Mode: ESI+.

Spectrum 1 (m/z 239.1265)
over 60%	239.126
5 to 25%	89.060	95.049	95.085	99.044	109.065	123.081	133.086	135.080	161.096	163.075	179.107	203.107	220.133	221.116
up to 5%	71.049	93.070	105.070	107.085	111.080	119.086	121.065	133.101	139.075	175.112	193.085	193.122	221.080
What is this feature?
No annotation. Eluted at 1.6 min.

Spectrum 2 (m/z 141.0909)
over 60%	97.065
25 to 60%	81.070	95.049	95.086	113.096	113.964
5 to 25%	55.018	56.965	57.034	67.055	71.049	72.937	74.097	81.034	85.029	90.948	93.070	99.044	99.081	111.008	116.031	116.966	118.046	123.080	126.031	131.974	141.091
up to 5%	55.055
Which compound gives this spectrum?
Composition C8H13O2+; not identified further. Eluted at 1.6 min.
Peaks: 141.091: C8H13O2+ (precursor); 113.096: C7H13O+; 99.081: C6H11O+; 99.044: C5H7O2+; 97.065: C6H9O+; 95.086: C7H11+; 95.049: C6H7O+; 93.070: C7H9+; 85.029: C4H5O2+; 81.070: C6H9+; 81.034: C5H5O+; 71.049: C4H7O+; 67.055: C5H7+; 57.034: C3H5O+; 55.055: C4H7+; 55.018: C3H3O+

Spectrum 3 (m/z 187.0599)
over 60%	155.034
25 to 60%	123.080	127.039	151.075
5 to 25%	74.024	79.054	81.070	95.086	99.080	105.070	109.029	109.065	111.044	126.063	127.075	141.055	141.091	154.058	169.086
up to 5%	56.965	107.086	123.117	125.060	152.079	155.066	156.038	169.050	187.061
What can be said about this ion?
C8H11O5+; most likely C8H10O5 as [M+H]+. No structure assigned. Eluted at 1.6 min.
Peaks: 187.061: C8H11O5+ (precursor); 155.034: C7H7O4+; 141.055: C7H9O3+; 127.039: C6H7O3+; 111.044: C6H7O2+; 109.065: C7H9O+; 109.029: C6H5O2+; 99.080: C6H11O+; 81.070: C6H9+; 79.054: C6H7+
Candidates for C8H10O5 [M+H]+, with the chance of each: methyl 2-(3-methoxy-5-oxo-2H-furan-2-yl)acetate, COC(=O)CC1OC(=O)C=C1OC 0.18; something else 0.82

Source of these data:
Source: Homo sapiens
Mass spectrometer: Q Exactive
Preparation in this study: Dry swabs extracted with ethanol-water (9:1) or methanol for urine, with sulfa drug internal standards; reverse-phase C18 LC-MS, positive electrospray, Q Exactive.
Clinical group: healthy
Method: C18 positive ESI, Q Exactive
Material: nasal cavity
Extract: ethanol-water (9:1)
Dataset: Amerindians UrbanizationGradient
Repository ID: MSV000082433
